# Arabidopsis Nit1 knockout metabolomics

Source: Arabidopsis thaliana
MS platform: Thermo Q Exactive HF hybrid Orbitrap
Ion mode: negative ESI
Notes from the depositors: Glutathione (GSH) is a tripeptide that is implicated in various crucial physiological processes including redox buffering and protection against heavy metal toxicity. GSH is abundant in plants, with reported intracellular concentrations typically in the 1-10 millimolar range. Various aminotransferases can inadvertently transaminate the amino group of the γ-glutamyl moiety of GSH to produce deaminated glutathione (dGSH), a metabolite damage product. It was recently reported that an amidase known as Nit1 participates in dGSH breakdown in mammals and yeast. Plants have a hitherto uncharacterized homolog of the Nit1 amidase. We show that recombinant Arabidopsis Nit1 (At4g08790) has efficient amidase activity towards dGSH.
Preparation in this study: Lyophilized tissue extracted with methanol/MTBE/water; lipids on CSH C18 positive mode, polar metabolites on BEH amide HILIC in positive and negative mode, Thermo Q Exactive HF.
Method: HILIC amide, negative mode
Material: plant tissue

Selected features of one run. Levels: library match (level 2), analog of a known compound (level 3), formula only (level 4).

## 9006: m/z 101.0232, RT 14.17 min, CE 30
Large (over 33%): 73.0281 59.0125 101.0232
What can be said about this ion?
The ion is C4H5O3-.
Peak formulas, by exact mass: 101.0232: precursor | 73.0281: C3H5O2- (loss of CO) | 59.0125: C2H3O2- (loss of C2H2O)

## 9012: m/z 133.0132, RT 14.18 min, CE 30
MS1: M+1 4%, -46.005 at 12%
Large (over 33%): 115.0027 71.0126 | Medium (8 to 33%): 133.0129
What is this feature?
The ion is C4H5O5-.
Peak formulas, by exact mass: 133.0129: precursor | 115.0027: C4H3O4- (loss of H2O) | 71.0126: C3H3O2- (loss of CH2O3)

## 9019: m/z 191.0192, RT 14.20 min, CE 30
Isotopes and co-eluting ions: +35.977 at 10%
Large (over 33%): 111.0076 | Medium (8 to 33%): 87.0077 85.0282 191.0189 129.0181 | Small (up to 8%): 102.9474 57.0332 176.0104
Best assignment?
Citric acid, C6H8O7, [M-H]-, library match (level 2). SMILES O=C(O)CC(O)(CC(=O)O)C(=O)O.
Peak formulas, by exact mass: 191.0189: precursor | 129.0181: C5H5O4- (loss of CH2O3) | 111.0076: C5H3O3- (loss of CH4O4) | 87.0077: C3H3O3- (loss of C3H4O4) | 85.0282: C4H5O2- (loss of C2H2O5) | 57.0332: C3H5O- (loss of C3H2O6)

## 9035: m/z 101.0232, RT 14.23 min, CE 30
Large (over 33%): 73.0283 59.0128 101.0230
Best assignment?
The ion is C4H5O3-.
Peak formulas, by exact mass: 101.0230: precursor | 73.0283: C3H5O2- (loss of CO) | 59.0128: C2H3O2- (loss of C2H2O)

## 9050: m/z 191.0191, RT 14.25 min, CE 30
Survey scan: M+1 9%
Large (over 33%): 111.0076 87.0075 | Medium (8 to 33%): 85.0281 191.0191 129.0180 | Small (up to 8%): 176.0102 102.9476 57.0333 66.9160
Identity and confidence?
Putatively Citric acid (C6H8O7, [M-H]-): O=C(O)CC(O)(CC(=O)O)C(=O)O.
Peak formulas, by exact mass: 191.0191: precursor | 129.0180: C5H5O4- (loss of CH2O3) | 111.0076: C5H3O3- (loss of CH4O4) | 87.0075: C3H3O3- (loss of C3H4O4) | 85.0281: C4H5O2- (loss of C2H2O5) | 57.0333: C3H5O- (loss of C3H2O6)

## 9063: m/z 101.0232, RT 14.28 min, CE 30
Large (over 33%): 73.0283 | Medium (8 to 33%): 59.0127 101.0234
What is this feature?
The ion is C4H5O3-.
Peak formulas, by exact mass: 101.0234: precursor | 73.0283: C3H5O2- (loss of CO) | 59.0127: C2H3O2- (loss of C2H2O)

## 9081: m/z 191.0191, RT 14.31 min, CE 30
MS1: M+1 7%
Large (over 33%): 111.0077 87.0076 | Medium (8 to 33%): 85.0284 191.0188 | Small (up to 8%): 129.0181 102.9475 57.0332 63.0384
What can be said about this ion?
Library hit: Citric acid; C6H8O7; [M-H]-; O=C(O)CC(O)(CC(=O)O)C(=O)O.
Peak formulas, by exact mass: 191.0188: precursor | 129.0181: C5H5O4- (loss of CH2O3) | 111.0077: C5H3O3- (loss of CH4O4) | 87.0076: C3H3O3- (loss of C3H4O4) | 85.0284: C4H5O2- (loss of C2H2O5) | 57.0332: C3H5O- (loss of C3H2O6)

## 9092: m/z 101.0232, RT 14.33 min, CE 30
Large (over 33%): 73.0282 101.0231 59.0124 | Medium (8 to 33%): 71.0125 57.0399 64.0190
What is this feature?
The ion is C4H5O3-.
Peak formulas, by exact mass: 101.0231: precursor | 73.0282: C3H5O2- (loss of CO) | 71.0125: C3H3O2- (loss of CH2O) | 59.0124: C2H3O2- (loss of C2H2O)

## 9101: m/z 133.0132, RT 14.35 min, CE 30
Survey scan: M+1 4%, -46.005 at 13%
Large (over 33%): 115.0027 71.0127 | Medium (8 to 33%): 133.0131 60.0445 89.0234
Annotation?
The ion is C4H5O5-.
Peak formulas, by exact mass: 133.0131: precursor | 115.0027: C4H3O4- (loss of H2O) | 89.0234: C3H5O3- (loss of CO2) | 71.0127: C3H3O2- (loss of CH2O3)

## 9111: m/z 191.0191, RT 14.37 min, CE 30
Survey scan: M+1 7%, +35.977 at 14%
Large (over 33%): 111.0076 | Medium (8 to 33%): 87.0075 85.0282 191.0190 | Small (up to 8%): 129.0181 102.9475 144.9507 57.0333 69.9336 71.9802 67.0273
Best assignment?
Neutral formula C6H8O7 ([M-H]-); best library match Citric acid, SMILES OC(=O)C(O)(CC(=O)O)CC(=O)O.
Peak formulas, by exact mass: 191.0190: precursor | 129.0181: C5H5O4- (loss of CH2O3) | 111.0076: C5H3O3- (loss of CH4O4) | 87.0075: C3H3O3- (loss of C3H4O4) | 85.0282: C4H5O2- (loss of C2H2O5) | 57.0333: C3H5O- (loss of C3H2O6)

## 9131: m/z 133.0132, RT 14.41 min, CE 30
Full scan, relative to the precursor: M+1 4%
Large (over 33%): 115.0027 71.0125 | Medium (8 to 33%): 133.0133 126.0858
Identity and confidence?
The ion is C4H5O5-.
Peak formulas, by exact mass: 133.0133: precursor | 115.0027: C4H3O4- (loss of H2O) | 71.0125: C3H3O2- (loss of CH2O3)

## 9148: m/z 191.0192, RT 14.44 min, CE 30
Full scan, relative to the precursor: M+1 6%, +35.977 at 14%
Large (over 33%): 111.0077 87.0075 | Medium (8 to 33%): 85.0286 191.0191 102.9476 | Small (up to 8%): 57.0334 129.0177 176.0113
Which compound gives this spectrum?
C6H8O7, seen as [M-H]-. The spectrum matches Citric acid, O=C(O)CC(O)(CC(=O)O)C(=O)O (MSI level 2).
Peak formulas, by exact mass: 191.0191: precursor | 129.0177: C5H5O4- (loss of CH2O3) | 111.0077: C5H3O3- (loss of CH4O4) | 87.0075: C3H3O3- (loss of C3H4O4) | 85.0286: C4H5O2- (loss of C2H2O5) | 57.0334: C3H5O- (loss of C3H2O6)

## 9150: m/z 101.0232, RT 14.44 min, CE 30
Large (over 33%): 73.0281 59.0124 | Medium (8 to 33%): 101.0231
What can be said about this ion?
The ion is C4H5O3-.
Peak formulas, by exact mass: 101.0231: precursor | 73.0281: C3H5O2- (loss of CO) | 59.0124: C2H3O2- (loss of C2H2O)

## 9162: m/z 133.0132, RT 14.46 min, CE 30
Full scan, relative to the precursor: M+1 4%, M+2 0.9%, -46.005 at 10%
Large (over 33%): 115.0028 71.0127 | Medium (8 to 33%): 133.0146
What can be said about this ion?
The ion is C4H5O5-.
Peak formulas, by exact mass: 115.0028: C4H3O4- (loss of H2O) | 71.0127: C3H3O2- (loss of CH2O3)

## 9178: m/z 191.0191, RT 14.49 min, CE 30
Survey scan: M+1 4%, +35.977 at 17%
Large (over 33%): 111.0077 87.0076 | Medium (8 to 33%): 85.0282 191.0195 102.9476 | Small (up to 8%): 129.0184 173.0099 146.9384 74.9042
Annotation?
C6H8O7, seen as [M-H]-. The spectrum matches Citric acid, O=C(O)C(O)(CC(=O)O)CC(=O)O (MSI level 2).
Peak formulas, by exact mass: 191.0195: precursor | 129.0184: C5H5O4- (loss of CH2O3) | 111.0077: C5H3O3- (loss of CH4O4) | 87.0076: C3H3O3- (loss of C3H4O4) | 85.0282: C4H5O2- (loss of C2H2O5)

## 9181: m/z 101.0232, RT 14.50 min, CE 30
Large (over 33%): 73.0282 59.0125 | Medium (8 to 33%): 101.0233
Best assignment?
The ion is C4H5O3-.
Peak formulas, by exact mass: 101.0233: precursor | 73.0282: C3H5O2- (loss of CO) | 59.0125: C2H3O2- (loss of C2H2O)

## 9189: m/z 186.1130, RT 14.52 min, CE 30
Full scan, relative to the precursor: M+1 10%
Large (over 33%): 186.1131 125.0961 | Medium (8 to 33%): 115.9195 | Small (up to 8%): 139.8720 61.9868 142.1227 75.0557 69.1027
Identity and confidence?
Likely formula C9H17NO3 ([M-H]-, ion C9H16NO3-).
Structure candidates for C9H17NO3 [M-H]-, most likely first: 9-amino-9-oxononanoic acid, NC(=O)CCCCCCCC(=O)O (60%) | 8-amino-2-methyl-8-oxooctanoic acid, CC(CCCCCC(N)=O)C(=O)O (4%) | none of these (36%)
Peak formulas, by exact mass: 186.1131: precursor | 142.1227: C8H16NO- (loss of CO2) | 125.0961: C8H13O- (loss of CH3NO2)

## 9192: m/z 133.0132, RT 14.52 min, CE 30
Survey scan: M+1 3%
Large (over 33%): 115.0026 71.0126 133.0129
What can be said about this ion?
The ion is C4H5O5-.
Peak formulas, by exact mass: 133.0129: precursor | 115.0026: C4H3O4- (loss of H2O) | 71.0126: C3H3O2- (loss of CH2O3)

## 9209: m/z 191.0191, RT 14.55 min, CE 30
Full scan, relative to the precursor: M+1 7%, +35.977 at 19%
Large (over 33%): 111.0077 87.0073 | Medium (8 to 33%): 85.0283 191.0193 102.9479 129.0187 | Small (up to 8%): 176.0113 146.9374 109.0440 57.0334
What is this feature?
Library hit: Citric acid; C6H8O7; [M-H]-; O=C(O)CC(O)(CC(=O)O)C(=O)O.
Peak formulas, by exact mass: 191.0193: precursor | 129.0187: C5H5O4- (loss of CH2O3) | 111.0077: C5H3O3- (loss of CH4O4) | 87.0073: C3H3O3- (loss of C3H4O4) | 85.0283: C4H5O2- (loss of C2H2O5) | 57.0334: C3H5O- (loss of C3H2O6)

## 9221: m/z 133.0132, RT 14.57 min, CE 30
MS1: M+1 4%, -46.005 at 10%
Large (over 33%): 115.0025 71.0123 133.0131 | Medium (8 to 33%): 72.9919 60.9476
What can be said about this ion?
The ion is C4H5O5-.
Peak formulas, by exact mass: 133.0131: precursor | 115.0025: C4H3O4- (loss of H2O) | 72.9919: C2HO3- (loss of C2H4O2) | 71.0123: C3H3O2- (loss of CH2O3)

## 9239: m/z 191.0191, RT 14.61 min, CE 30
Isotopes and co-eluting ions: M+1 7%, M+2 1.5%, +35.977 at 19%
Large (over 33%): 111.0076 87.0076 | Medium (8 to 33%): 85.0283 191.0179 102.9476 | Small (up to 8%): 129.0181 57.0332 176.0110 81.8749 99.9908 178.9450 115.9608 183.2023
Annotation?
Putatively Citric acid (C6H8O7, [M-H]-): O=C(O)CC(O)(CC(=O)O)C(=O)O.
Peak formulas, by exact mass: 191.0179: precursor | 129.0181: C5H5O4- (loss of CH2O3) | 111.0076: C5H3O3- (loss of CH4O4) | 87.0076: C3H3O3- (loss of C3H4O4) | 85.0283: C4H5O2- (loss of C2H2O5) | 57.0332: C3H5O- (loss of C3H2O6)

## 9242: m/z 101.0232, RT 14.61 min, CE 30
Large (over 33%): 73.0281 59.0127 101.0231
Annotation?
The ion is C4H5O3-.
Peak formulas, by exact mass: 101.0231: precursor | 73.0281: C3H5O2- (loss of CO) | 59.0127: C2H3O2- (loss of C2H2O)

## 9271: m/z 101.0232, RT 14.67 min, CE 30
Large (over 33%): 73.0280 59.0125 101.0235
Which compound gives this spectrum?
The ion is C4H5O3-.
Peak formulas, by exact mass: 101.0235: precursor | 73.0280: C3H5O2- (loss of CO) | 59.0125: C2H3O2- (loss of C2H2O)

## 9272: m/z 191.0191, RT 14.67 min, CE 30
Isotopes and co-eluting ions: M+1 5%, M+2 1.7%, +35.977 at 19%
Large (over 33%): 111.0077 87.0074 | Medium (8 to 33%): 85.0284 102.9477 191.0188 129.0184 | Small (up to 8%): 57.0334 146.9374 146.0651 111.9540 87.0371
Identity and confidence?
Putatively Citric acid (C6H8O7, [M-H]-): O=C(O)CC(O)(CC(=O)O)C(=O)O.
Peak formulas, by exact mass: 191.0188: precursor | 129.0184: C5H5O4- (loss of CH2O3) | 111.0077: C5H3O3- (loss of CH4O4) | 87.0074: C3H3O3- (loss of C3H4O4) | 85.0284: C4H5O2- (loss of C2H2O5) | 57.0334: C3H5O- (loss of C3H2O6)

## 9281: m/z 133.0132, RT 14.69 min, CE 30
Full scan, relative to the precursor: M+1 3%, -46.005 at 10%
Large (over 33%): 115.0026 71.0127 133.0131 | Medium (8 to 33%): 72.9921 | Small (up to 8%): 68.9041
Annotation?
The ion is C4H5O5-.
Peak formulas, by exact mass: 133.0131: precursor | 115.0026: C4H3O4- (loss of H2O) | 72.9921: C2HO3- (loss of C2H4O2) | 71.0127: C3H3O2- (loss of CH2O3)

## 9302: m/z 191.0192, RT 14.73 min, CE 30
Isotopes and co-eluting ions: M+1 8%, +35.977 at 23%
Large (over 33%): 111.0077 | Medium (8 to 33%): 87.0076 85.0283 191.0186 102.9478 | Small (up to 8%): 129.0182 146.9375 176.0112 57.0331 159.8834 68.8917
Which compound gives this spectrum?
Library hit: Citric acid; C6H8O7; [M-H]-; C(C(=O)O)C(O)(CC(=O)O)C(=O)O.
Peak formulas, by exact mass: 191.0186: precursor | 129.0182: C5H5O4- (loss of CH2O3) | 111.0077: C5H3O3- (loss of CH4O4) | 87.0076: C3H3O3- (loss of C3H4O4) | 85.0283: C4H5O2- (loss of C2H2O5) | 57.0331: C3H5O- (loss of C3H2O6)

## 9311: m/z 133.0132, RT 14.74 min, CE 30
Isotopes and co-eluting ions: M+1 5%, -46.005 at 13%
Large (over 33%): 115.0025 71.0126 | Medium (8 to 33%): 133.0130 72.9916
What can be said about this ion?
The ion is C4H5O5-.
Peak formulas, by exact mass: 133.0130: precursor | 115.0025: C4H3O4- (loss of H2O) | 72.9916: C2HO3- (loss of C2H4O2) | 71.0126: C3H3O2- (loss of CH2O3)

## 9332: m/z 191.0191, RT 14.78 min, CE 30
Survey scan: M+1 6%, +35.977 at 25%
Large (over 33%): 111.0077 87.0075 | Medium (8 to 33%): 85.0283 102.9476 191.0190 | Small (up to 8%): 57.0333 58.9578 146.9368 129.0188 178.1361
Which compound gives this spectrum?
[M-H]- of Citric acid (C6H8O7); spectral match. O=C(O)CC(O)(CC(=O)O)C(=O)O.
Peak formulas, by exact mass: 191.0190: precursor | 129.0188: C5H5O4- (loss of CH2O3) | 111.0077: C5H3O3- (loss of CH4O4) | 87.0075: C3H3O3- (loss of C3H4O4) | 85.0283: C4H5O2- (loss of C2H2O5) | 57.0333: C3H5O- (loss of C3H2O6)

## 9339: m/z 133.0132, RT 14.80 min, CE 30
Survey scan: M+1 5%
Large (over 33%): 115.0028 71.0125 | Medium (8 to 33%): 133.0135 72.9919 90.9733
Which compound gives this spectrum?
The ion is C4H5O5-.
Peak formulas, by exact mass: 133.0135: precursor | 115.0028: C4H3O4- (loss of H2O) | 72.9919: C2HO3- (loss of C2H4O2) | 71.0125: C3H3O2- (loss of CH2O3)
